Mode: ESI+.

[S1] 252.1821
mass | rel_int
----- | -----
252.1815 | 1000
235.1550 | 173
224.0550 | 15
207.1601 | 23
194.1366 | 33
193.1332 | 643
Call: Composition C12H22N5O+; not identified further. (p = 0.99). Eluted at 1.9 min.
Peak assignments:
  193.1332 C11H17N2O+ loss of CH5N3
  235.1550 C12H19N4O+ loss of NH3
  252.1815 C12H22N5O+ (precursor)

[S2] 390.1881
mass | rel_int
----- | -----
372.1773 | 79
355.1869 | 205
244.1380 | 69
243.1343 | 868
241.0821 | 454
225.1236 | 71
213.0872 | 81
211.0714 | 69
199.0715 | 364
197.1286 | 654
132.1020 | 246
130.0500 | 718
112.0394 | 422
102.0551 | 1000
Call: Likely formula C16H27N3O8 ([M+H]+, ion C16H28N3O8+). (p = 0.98). Eluted at 2.0 min.
Peak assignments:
  102.0551 C4H8NO2+
  112.0394 C5H6NO2+
  130.0500 C5H8NO3+
  132.1020 C6H14NO2+
  197.1286 C10H17N2O2+
  199.0715 C8H11N2O4+
  211.0714 C9H11N2O4+
  213.0872 C9H13N2O4+
  225.1236 C11H17N2O3+
  241.0821 C10H13N2O5+
  243.1343 C11H19N2O4+
  372.1773 C16H26N3O7+ loss of H2O

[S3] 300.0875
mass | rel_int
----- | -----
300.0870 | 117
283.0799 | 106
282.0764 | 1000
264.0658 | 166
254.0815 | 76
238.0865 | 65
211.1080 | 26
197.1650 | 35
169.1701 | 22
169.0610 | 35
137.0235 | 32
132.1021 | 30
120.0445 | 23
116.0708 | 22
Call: Ion formula probably C16H14NO5+. (p = 0.70). Eluted at 2.0 min.
Peak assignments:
  238.0865 C15H12NO2+ loss of CH2O3
  254.0815 C15H12NO3+ loss of CH2O2
  264.0658 C16H10NO3+ loss of 2 H2O
  282.0764 C16H12NO4+ loss of H2O
  300.0870 C16H14NO5+ (precursor)

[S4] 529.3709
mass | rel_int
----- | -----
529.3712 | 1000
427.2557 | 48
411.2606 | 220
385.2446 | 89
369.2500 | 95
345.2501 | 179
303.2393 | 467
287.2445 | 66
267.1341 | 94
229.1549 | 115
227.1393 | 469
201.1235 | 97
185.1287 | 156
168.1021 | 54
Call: Likely formula C25H48N6O6 ([M+H]+, ion C25H49N6O6+). (p = 0.98). Eluted at 2.0 min.
Peak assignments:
  168.1021 C9H14NO2+
  185.1287 C9H17N2O2+
  227.1393 C11H19N2O3+
  229.1549 C11H21N2O3+
  267.1341 C13H19N2O4+
  287.2445 C14H31N4O2+
  303.2393 C14H31N4O3+
  345.2501 C16H33N4O4+
  369.2500 C18H33N4O4+
  385.2446 C18H33N4O5+
  411.2606 C20H35N4O5+
  427.2557 C20H35N4O6+
  529.3712 C25H49N6O6+ (precursor)
Structure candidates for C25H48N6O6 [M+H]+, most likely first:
  CC(=O)NCCCCCNC(=O)CCC(=O)NCCCCCNC(=O)CCC(=O)N(O)CCCCCN (in silico): 0.05
  CC(=O)NCCCCCNC(=O)CCC(=O)N(O)CCCCCNC(=O)CCC(=O)NCCCCCN (in silico): 0.04
  CC(=O)NCCCCCNC(=O)CCC(=O)NCCCCCNC(=O)CCC(=O)NCCCCCNO: 0.03
  other: 0.88

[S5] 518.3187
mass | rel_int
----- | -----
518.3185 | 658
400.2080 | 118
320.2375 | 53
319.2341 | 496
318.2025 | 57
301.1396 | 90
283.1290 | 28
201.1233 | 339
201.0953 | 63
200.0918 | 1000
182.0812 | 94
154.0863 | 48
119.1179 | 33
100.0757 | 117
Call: Likely formula C23H43N5O8 ([M+H]+, ion C23H44N5O8+). (p = 0.99). Eluted at 2.1 min.
Peak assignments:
  100.0757 C5H10NO+
  154.0863 C8H12NO2+
  182.0812 C9H12NO3+
  200.0918 C9H14NO4+
  301.1396 C13H21N2O6+
  318.2025 C14H28N3O5+
  319.2341 C14H31N4O4+
  400.2080 C18H30N3O7+
  518.3185 C23H44N5O8+ (precursor)
Structure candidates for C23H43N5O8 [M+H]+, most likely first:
  NCCCCCN(O)C(=O)CCC(=O)NCCCCCN(O)C(=O)CCC(=O)NCCCCC(=O)O (in silico): 0.09
  CC(C)C(NC(=O)CCC(=O)N(O)CCCCCNC(=O)CCC(=O)N(O)CCCCCN)C(=O)O (in silico): 0.08
  other: 0.83

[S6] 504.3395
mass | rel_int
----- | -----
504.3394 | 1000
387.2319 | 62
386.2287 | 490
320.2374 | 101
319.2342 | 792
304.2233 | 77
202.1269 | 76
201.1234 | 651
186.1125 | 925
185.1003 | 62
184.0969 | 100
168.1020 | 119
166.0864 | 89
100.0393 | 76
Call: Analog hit: deferoxamine | CC(=O)N(O)CCCCCNC(=O)CCC(=O)N(O)CCCCCNC(=O)CCC(=O)N(O)CCCCCN | [M+H]+ | delta -57.0215 | -C2H3NO. Formula C23H45N5O7, [M+H]+. The scaffold is a hypothesis. Eluted at 2.1 min.
Peak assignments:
  100.0393 C4H6NO2+
  166.0864 C9H12NO2+
  168.1020 C9H14NO2+
  184.0969 C9H14NO3+
  186.1125 C9H16NO3+
  304.2233 C14H30N3O4+
  319.2342 C14H31N4O4+
  386.2287 C18H32N3O6+
  504.3394 C23H46N5O7+ (precursor)

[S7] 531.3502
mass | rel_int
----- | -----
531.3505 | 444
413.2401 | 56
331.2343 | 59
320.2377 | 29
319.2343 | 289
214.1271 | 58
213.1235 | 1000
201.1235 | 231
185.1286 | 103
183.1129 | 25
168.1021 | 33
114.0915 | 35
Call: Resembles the [M+H]+ spectrum of C4 hydroxyl acyl DFO-B (CCC(O)CC(=O)N(O)CCCCCNC(=O)CCC(=O)N(O)CCCCCNC(=O)CCC(=O)N(O)CCCCCN, m/z 619.4025); the precursor differs by -C4H8O2. Likely C24H46N6O7, observed as [M+H]+. The formula is firmer than the structure. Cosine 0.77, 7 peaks. Eluted at 2.1 min.
Peak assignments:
  213.1235 C10H17N2O3+
  319.2343 C14H31N4O4+
  331.2343 C15H31N4O4+
  413.2401 C19H33N4O6+
  531.3505 C24H47N6O7+ (precursor)

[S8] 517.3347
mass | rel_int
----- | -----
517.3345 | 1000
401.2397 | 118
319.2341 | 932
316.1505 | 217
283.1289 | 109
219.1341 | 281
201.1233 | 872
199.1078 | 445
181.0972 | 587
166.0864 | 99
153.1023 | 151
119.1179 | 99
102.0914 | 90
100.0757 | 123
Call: Composition C23H45N6O7+; not identified further. (p = 0.99). Eluted at 2.2 min.
Peak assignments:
  100.0757 C5H10NO+
  102.0914 C5H12NO+
  119.1179 C5H15N2O+
  153.1023 C8H13N2O+
  166.0864 C9H12NO2+
  181.0972 C9H13N2O2+
  199.1078 C9H15N2O3+
  219.1341 C9H19N2O4+
  283.1289 C13H19N2O5+
  316.1505 C13H22N3O6+
  319.2341 C14H31N4O4+
  401.2397 C18H33N4O6+
  517.3345 C23H45N6O7+ (precursor)

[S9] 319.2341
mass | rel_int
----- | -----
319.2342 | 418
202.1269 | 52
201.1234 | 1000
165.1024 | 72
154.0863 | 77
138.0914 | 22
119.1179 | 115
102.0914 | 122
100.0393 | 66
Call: Likely formula C14H30N4O4 ([M+H]+, ion C14H31N4O4+). (p = 0.91). Eluted at 2.3 min.
Peak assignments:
  100.0393 C4H6NO2+
  102.0914 C5H12NO+
  119.1179 C5H15N2O+
  154.0863 C8H12NO2+
  165.1024 C9H13N2O+
  319.2342 C14H31N4O4+ (precursor)
Structure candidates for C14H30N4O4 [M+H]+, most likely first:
  NCCCCCN(O)C(=O)CCC(=O)NCCCCCNO (in silico): 0.15
  NCCCCCN(O)C(=O)CCC(=O)N(O)CCCCCN (in silico): 0.06
  other: 0.79

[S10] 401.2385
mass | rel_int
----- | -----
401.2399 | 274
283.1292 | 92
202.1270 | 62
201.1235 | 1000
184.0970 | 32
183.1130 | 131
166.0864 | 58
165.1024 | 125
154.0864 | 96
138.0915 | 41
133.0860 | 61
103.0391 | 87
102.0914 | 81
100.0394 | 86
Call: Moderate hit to Bisucaberin, O=C1CCC(=O)N(O)CCCCCNC(=O)CCC(=O)N(O)CCCCCN1; C18H32N4O6 as [M+H]+. The formula is firmer than the structure. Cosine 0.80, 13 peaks. Eluted at 2.3 min.
Peak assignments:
  100.0394 C4H6NO2+
  138.0915 C8H12NO+
  154.0864 C8H12NO2+
  165.1024 C9H13N2O+
  166.0864 C9H12NO2+
  183.1130 C9H15N2O2+
  184.0970 C9H14NO3+
  283.1292 C13H19N2O5+
  401.2399 C18H33N4O6+ (precursor)

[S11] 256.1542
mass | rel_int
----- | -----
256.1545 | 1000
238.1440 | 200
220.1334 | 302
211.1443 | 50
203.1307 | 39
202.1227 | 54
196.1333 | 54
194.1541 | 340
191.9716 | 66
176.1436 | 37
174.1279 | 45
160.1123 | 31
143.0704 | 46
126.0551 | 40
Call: Likely formula C13H21NO4 ([M+H]+, ion C13H22NO4+). (p = 0.94). Eluted at 2.3 min.
Peak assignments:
  126.0551 C6H8NO2+
  143.0704 C7H11O3+
  160.1123 C11H14N+ loss of C2H8O4
  174.1279 C12H16N+ loss of CH6O4
  176.1436 C12H18N+ loss of CH4O4
  194.1541 C12H20NO+ loss of CH2O3
  196.1333 C11H18NO2+ loss of C2H4O2
  202.1227 C13H16NO+ loss of 3 H2O
  203.1307 C13H17NO+•
  220.1334 C13H18NO2+ loss of 2 H2O
  238.1440 C13H20NO3+ loss of H2O
  256.1545 C13H22NO4+ (precursor)

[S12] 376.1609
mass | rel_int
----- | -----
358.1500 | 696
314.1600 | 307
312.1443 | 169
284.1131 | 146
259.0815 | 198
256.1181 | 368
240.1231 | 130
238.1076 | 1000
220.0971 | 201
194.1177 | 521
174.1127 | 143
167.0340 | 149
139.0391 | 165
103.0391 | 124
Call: Composition C16H26NO9+; not identified further. Class: Carboxylic acids and derivatives. (p = 0.99). Eluted at 2.3 min.
Peak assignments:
  103.0391 C4H7O3+
  139.0391 C7H7O3+
  167.0340 C8H7O4+
  174.1127 C8H16NO3+
  194.1177 C11H16NO2+
  238.1076 C12H16NO4+
  240.1231 C12H18NO4+
  256.1181 C12H18NO5+
  259.0815 C11H15O7+
  284.1131 C13H18NO6+ loss of C3H8O3
  312.1443 C15H22NO6+ loss of CH2O2 + H2O
  314.1600 C15H24NO6+ loss of CH2O3
  358.1500 C16H24NO8+ loss of H2O

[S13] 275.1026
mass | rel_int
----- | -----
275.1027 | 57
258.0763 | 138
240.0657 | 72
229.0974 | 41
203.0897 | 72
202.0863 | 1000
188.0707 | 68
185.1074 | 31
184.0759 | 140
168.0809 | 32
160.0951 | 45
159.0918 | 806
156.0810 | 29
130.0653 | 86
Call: Likely formula C14H14N2O4 ([M+H]+, ion C14H15N2O4+). (p = 0.97). Eluted at 2.4 min.
Peak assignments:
  130.0653 C9H8N+
  159.0918 C10H11N2+
  184.0759 C12H10NO+ loss of C2H5NO3
  188.0707 C11H10NO2+ loss of C3H5NO2
  202.0863 C12H12NO2+ loss of C2H3NO2
  229.0974 C13H13N2O2+ loss of CH2O2
  240.0657 C14H10NO3+ loss of H2O + NH3
  258.0763 C14H12NO4+ loss of NH3
  275.1027 C14H15N2O4+ (precursor)
Structure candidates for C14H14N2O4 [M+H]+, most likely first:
  CC1(C(=O)O)NC(C(=O)O)Cc2c1[nH]c1ccccc21: 0.31
  O=C(O)CC1NC(C(=O)O)Cc2c1[nH]c1ccccc21 (in silico): 0.09
  3-(1H-indol-3-yl)-2-(2-oxopropanoylamino)propanoic acid, CC(=O)C(=O)NC(Cc1c[nH]c2ccccc12)C(=O)O (in silico): 0.03
  other: 0.57

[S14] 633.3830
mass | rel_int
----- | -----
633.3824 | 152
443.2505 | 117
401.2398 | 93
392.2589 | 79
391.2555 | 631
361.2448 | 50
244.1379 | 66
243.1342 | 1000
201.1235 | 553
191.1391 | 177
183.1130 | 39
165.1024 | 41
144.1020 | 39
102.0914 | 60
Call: Likely formula C28H52N6O10 ([M+H]+, ion C28H53N6O10+). (p = 0.96). Eluted at 2.4 min.
Peak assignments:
  102.0914 C5H12NO+
  165.1024 C9H13N2O+
  191.1391 C8H19N2O3+
  243.1342 C11H19N2O4+
  361.2448 C16H33N4O5+
  391.2555 C17H35N4O6+
  443.2505 C20H35N4O7+
  633.3824 C28H53N6O10+ (precursor)
Structure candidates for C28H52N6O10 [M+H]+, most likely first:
  CC(=O)N(O)CCCCCNC(=O)CCC(=O)N(O)CCCCCNC(=O)CCC(=O)N(O)CCCCCNC(=O)C(C)O (in silico): 0.20
  other: 0.80

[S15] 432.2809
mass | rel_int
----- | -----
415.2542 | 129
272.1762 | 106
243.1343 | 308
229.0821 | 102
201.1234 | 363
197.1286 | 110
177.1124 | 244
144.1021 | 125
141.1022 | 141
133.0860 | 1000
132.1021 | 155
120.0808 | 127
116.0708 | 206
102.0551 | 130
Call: Composition C18H42NO10+; not identified further. (p = 0.98). Eluted at 2.4 min.
Peak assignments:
  133.0860 C6H13O3+
  177.1124 C8H17O4+
  415.2542 C18H39O10+ loss of NH3

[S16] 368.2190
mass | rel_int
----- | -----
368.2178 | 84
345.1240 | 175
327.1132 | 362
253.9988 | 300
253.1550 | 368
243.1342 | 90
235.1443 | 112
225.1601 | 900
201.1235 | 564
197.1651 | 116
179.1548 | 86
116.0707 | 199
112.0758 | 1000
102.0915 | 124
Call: Likely formula C18H29N3O5 ([M+H]+, ion C18H30N3O5+). (p = 0.93). Eluted at 2.5 min.
Peak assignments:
  102.0915 C5H12NO+
  112.0758 C6H10NO+
  116.0707 C5H10NO2+
  179.1548 C11H19N2+
  197.1651 C11H21N2O+
  225.1601 C12H21N2O2+
  235.1443 C13H19N2O2+
  243.1342 C11H19N2O4+
  253.1550 C13H21N2O3+
  368.2178 C18H30N3O5+ (precursor)

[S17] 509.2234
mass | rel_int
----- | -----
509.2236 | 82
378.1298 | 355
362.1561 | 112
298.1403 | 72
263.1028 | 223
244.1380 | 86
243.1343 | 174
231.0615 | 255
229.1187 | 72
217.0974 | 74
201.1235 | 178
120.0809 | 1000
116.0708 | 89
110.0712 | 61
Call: Likely formula C23H32N4O9 ([M+H]+, ion C23H33N4O9+). Class: Polypeptides. (p = 0.96). Eluted at 2.5 min.
Peak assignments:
  110.0712 C5H8N3+
  116.0708 C5H10NO2+
  120.0809 C8H10N+
  217.0974 C12H13N2O2+
  229.1187 C10H17N2O4+
  231.0615 C8H11N2O6+
  243.1343 C11H19N2O4+
  263.1028 C13H15N2O4+
  298.1403 C13H20N3O5+
  362.1561 C14H24N3O8+
  378.1298 C17H20N3O7+
  509.2236 C23H33N4O9+ (precursor)

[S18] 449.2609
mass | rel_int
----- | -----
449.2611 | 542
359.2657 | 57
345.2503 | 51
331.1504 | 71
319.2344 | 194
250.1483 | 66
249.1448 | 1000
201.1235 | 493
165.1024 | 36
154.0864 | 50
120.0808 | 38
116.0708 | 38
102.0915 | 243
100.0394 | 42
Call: Likely formula C19H36N4O8 ([M+H]+, ion C19H37N4O8+). Class: Fatty Acyls. (p = 0.95). Eluted at 2.5 min.
Peak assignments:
  100.0394 C4H6NO2+
  102.0915 C5H12NO+
  154.0864 C8H12NO2+
  249.1448 C10H21N2O5+
  319.2344 C14H31N4O4+
  331.1504 C14H23N2O7+
  345.2503 C16H33N4O4+
  359.2657 C17H35N4O4+ loss of C2H2O4
  449.2611 C19H37N4O8+ (precursor)

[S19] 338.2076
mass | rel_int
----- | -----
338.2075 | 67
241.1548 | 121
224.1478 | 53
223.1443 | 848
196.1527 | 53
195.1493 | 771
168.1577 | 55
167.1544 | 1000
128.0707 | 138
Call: Likely formula C17H27N3O4 ([M+H]+, ion C17H28N3O4+). Class: Carboxylic acids and derivatives. (p = 0.89). Eluted at 2.5 min.
Peak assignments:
  128.0707 C6H10NO2+
  167.1544 C10H19N2+
  195.1493 C11H19N2O+
  223.1443 C12H19N2O2+
  241.1548 C12H21N2O3+ loss of C5H7NO
  338.2075 C17H28N3O4+ (precursor)

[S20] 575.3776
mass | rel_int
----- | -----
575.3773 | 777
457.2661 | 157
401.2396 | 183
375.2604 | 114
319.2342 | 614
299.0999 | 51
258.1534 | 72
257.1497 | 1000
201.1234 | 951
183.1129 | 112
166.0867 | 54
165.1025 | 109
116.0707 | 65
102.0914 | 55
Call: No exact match. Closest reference: deferoxamine, CC(=O)N(O)CCCCCNC(=O)CCC(=O)N(O)CCCCCNC(=O)CCC(=O)N(O)CCCCCN ([M+H]+ 561.3606), shifted by +14.0157 (+CH2). Formula C26H50N6O8, [M+H]+. Suggests one more CH2 (methylated form or homolog). The link is tentative. Eluted at 2.5 min.
Peak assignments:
  102.0914 C5H12NO+
  165.1025 C9H13N2O+
  166.0867 C9H12NO2+
  183.1129 C9H15N2O2+
  257.1497 C12H21N2O4+
  319.2342 C14H31N4O4+
  375.2604 C17H35N4O5+
  401.2396 C18H33N4O6+
  457.2661 C21H37N4O7+
  575.3773 C26H51N6O8+ (precursor)

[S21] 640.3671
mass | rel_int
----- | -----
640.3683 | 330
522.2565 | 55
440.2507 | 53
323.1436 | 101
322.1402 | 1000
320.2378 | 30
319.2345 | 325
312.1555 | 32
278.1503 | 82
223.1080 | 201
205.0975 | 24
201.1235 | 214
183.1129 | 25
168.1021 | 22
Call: Unknown. Eluted at 2.6 min.

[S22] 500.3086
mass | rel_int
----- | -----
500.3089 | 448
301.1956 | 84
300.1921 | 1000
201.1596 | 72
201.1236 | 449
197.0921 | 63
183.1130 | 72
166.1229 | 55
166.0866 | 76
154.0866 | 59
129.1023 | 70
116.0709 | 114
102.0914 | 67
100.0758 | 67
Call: Likely formula C23H41N5O7 ([M+H]+, ion C23H42N5O7+). Class: Macrolactams. (p = 0.93). Eluted at 2.6 min.
Peak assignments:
  100.0758 C5H10NO+
  102.0914 C5H12NO+
  116.0709 C5H10NO2+
  129.1023 C6H13N2O+
  154.0866 C8H12NO2+
  166.0866 C9H12NO2+
  166.1229 C10H16NO+
  183.1130 C9H15N2O2+
  197.0921 C9H13N2O3+
  201.1596 C10H21N2O2+
  300.1921 C14H26N3O4+
  500.3089 C23H42N5O7+ (precursor)

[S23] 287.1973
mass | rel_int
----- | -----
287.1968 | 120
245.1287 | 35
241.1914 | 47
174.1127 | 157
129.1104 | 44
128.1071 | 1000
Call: Likely formula C14H26N2O4 ([M+H]+, ion C14H27N2O4+). (p = 0.98). Eluted at 2.6 min.
Peak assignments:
  128.1071 C7H14NO+
  174.1127 C8H16NO3+
  241.1914 C13H25N2O2+ loss of CH2O2
  287.1968 C14H27N2O4+ (precursor)

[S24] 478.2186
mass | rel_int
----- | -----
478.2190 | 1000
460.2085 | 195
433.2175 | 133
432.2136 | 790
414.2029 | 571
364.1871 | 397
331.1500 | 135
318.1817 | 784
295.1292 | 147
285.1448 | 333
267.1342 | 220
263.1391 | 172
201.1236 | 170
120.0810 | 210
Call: Likely formula C23H31N3O8 ([M+H]+, ion C23H32N3O8+). Class: Carboxylic acids and derivatives. (p = 0.94). Eluted at 2.7 min.
Peak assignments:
  120.0810 C8H10N+
  263.1391 C14H19N2O3+
  267.1342 C13H19N2O4+
  285.1448 C13H21N2O5+
  295.1292 C14H19N2O5+
  318.1817 C17H24N3O3+
  331.1500 C14H23N2O7+
  364.1871 C18H26N3O5+
  414.2029 C22H28N3O5+ loss of CH2O2 + H2O
  432.2136 C22H30N3O6+ loss of CH2O2
  460.2085 C23H30N3O7+ loss of H2O
  478.2190 C23H32N3O8+ (precursor)

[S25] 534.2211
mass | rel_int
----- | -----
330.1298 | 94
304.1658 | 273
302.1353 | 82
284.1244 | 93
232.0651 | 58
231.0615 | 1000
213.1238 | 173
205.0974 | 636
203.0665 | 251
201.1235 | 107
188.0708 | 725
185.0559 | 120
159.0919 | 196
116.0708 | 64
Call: Likely formula C24H31N5O9 ([M+H]+, ion C24H32N5O9+). (p = 1.00). Eluted at 2.7 min.
Peak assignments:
  116.0708 C5H10NO2+
  159.0919 C10H11N2+
  185.0559 C7H9N2O4+
  188.0708 C11H10NO2+
  203.0665 C7H11N2O5+
  205.0974 C11H13N2O2+
  213.1238 C10H17N2O3+
  231.0615 C8H11N2O6+
  284.1244 C12H18N3O5+
  302.1353 C12H20N3O6+
  304.1658 C16H22N3O3+
  330.1298 C13H20N3O7+

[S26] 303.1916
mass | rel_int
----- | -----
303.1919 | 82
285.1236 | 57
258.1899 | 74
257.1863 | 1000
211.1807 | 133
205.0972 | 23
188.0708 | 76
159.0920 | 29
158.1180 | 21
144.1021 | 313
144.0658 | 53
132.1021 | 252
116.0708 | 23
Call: Likely formula C14H26N2O5 ([M+H]+, ion C14H27N2O5+). Class: Carboxylic acids and derivatives. (p = 0.98). Eluted at 2.7 min.
Peak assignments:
  132.1021 C6H14NO2+
  144.0658 C6H10NO3+
  144.1021 C7H14NO2+
  211.1807 C12H23N2O+ loss of C2H4O4
  257.1863 C13H25N2O3+ loss of CH2O2
  303.1919 C14H27N2O5+ (precursor)

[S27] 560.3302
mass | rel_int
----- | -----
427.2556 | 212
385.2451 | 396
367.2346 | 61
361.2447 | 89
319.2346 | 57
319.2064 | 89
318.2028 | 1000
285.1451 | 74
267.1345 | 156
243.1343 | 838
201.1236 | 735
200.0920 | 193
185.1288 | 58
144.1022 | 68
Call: Likely formula C25H45N5O9 ([M+H]+, ion C25H46N5O9+). (p = 0.99). Eluted at 2.7 min.
Peak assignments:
  144.1022 C7H14NO2+
  185.1288 C9H17N2O2+
  200.0920 C9H14NO4+
  243.1343 C11H19N2O4+
  267.1345 C13H19N2O4+
  285.1451 C13H21N2O5+
  318.2028 C14H28N3O5+
  319.2346 C14H31N4O4+
  361.2447 C16H33N4O5+
  367.2346 C18H31N4O4+
  427.2556 C20H35N4O6+
Structure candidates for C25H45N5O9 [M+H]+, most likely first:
  CC(=O)N(O)CCCCCNC(=O)CCC(=O)N(O)CCCCCNC(=O)CCC(=O)N(O)CCCCC=O (in silico): 0.06
  CC(=O)N(O)CCCCCNC(=O)CCC(=O)N(O)CCCCCNC(=O)CCC(=O)NC(C(=O)O)C(C)C (in silico): 0.03
  CC(=O)NCCCCCN(O)C(=O)CCC(=O)NCCCCCN(O)C(=O)CCC(=O)NC(C(=O)O)C(C)C (in silico): 0.03
  other: 0.88

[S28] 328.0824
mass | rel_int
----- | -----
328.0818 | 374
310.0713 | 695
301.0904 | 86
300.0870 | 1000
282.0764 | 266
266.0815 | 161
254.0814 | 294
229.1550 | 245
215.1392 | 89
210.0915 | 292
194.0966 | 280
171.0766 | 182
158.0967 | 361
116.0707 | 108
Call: Likely formula C17H13NO6 ([M+H]+, ion C17H14NO6+). (p = 0.87). Eluted at 2.8 min.
Peak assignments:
  194.0966 C14H12N+
  210.0915 C14H12NO+
  254.0814 C15H12NO3+ loss of C2H2O3
  266.0815 C16H12NO3+ loss of CH2O3
  282.0764 C16H12NO4+ loss of CH2O2
  300.0870 C16H14NO5+ loss of CO
  310.0713 C17H12NO5+ loss of H2O
  328.0818 C17H14NO6+ (precursor)

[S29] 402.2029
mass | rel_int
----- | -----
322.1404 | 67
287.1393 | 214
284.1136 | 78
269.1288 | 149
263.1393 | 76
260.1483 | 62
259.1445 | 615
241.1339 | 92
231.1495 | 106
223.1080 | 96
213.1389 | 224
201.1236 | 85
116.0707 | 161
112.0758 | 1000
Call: Likely formula C21H27N3O5 ([M+H]+, ion C21H28N3O5+). (p = 0.93). Eluted at 2.8 min.
Peak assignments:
  112.0758 C6H10NO+
  116.0707 C5H10NO2+
  213.1389 C14H17N2+
  223.1080 C11H15N2O3+
  231.1495 C14H19N2O+
  241.1339 C15H17N2O+
  259.1445 C15H19N2O2+
  263.1393 C14H19N2O3+
  269.1288 C16H17N2O2+
  287.1393 C16H19N2O3+
  322.1404 C15H20N3O5+ loss of C6H8

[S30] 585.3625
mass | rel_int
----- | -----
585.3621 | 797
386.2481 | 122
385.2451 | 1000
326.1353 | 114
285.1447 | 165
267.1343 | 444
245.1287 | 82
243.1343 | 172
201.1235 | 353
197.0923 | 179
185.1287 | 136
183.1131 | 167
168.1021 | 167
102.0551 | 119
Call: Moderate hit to dehydroxynocardamine, O=C1CCC(=O)NCCCCCN(O)C(=O)CCC(=O)NCCCCCN(O)C(=O)CCC(=O)NCCCCCN1; C27H48N6O8 as [M+H]+. The formula is firmer than the structure. Eluted at 2.8 min.
Peak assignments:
  168.1021 C9H14NO2+
  183.1131 C9H15N2O2+
  185.1287 C9H17N2O2+
  267.1343 C13H19N2O4+
  285.1447 C13H21N2O5+
  385.2451 C18H33N4O5+
  585.3621 C27H49N6O8+ (precursor)

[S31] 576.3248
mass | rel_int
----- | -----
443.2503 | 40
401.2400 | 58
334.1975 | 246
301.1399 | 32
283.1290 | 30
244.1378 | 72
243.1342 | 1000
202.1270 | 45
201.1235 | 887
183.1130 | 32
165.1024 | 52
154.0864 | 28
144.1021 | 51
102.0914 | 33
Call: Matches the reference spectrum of MFO-1. Formula C25H45N5O10, ion [M+H]+, structure CC(=O)N(O)CCCCCN=C(O)CCC(=O)N(O)CCCCCN=C(O)CCC(=O)N(O)CCCCC(=O)O. Belongs to Lipids and lipid-like molecules / Fatty Acyls. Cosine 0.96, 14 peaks. Eluted at 2.9 min.
Peak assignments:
  102.0914 C5H12NO+
  144.1021 C7H14NO2+ (piece *CCCCCN(O)C(C)=O)
  154.0864 C8H12NO2+
  165.1024 C9H13N2O+
  183.1130 C9H15N2O2+
  243.1342 C11H19N2O4+ (piece *C(=O)CCC(O)=NCCCCCN(O)C(C)=O)
  283.1290 C13H19N2O5+
  301.1399 C13H21N2O6+
  334.1975 C14H28N3O6+ (piece *N(O)CCCCCN=C(O)CCC(=O)N(O)CCCCC(=O)O)
  443.2503 C20H35N4O7+

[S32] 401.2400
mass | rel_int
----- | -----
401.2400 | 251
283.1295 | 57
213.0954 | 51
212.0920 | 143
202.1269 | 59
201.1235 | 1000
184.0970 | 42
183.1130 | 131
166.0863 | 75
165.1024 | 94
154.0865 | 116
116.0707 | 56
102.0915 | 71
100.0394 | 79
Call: Level 3: C18H32N4O6 | [M+H]+ | Bisucaberin or isomer | O=C1CCC(=O)N(O)CCCCCNC(=O)CCC(=O)N(O)CCCCCN1. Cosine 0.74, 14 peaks. Eluted at 2.9 min.
Peak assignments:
  100.0394 C4H6NO2+
  154.0865 C8H12NO2+
  165.1024 C9H13N2O+
  166.0863 C9H12NO2+
  183.1130 C9H15N2O2+
  184.0970 C9H14NO3+
  283.1295 C13H19N2O5+
  401.2400 C18H33N4O6+ (precursor)

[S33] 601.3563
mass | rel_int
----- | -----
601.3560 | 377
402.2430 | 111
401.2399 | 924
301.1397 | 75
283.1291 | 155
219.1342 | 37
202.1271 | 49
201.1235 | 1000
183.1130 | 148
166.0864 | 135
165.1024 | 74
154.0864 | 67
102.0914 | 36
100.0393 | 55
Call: deferrioxamine E, C27H48N6O9, [M+H]+, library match (level 2). SMILES C1CCCCN(O)C(=O)CCC(=O)NCCCCCN(O)C(=O)CCC(=O)NCCCCCN(O)C(=O)CCC(=O)N1 No standard was run, so an isomer is possible. (Phenylpropanoids and polyketides > Macrolactams). Eluted at 3.0 min.
Peak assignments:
  100.0393 C4H6NO2+
  102.0914 C5H12NO+
  154.0864 C8H12NO2+
  165.1024 C9H13N2O+
  166.0864 C9H12NO2+
  183.1130 C9H15N2O2+
  219.1342 C9H19N2O4+
  283.1291 C13H19N2O5+
  301.1397 C13H21N2O6+
  401.2399 C18H33N4O6+
  601.3560 C27H49N6O9+ (precursor)

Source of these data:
Organism or sample type: Streptomyces sp. BK340
Instrument: Q Exactive
This injection: extract: methanol-water (1:1); material: culture supernatant; method: C18 reverse phase, positive mode, Q Exactive; medium: R2A; strain: Streptomyces sp. BK340
Project: Populus trees 153 microbial isolates
Keywords: Populus tree, Plant-microbiome
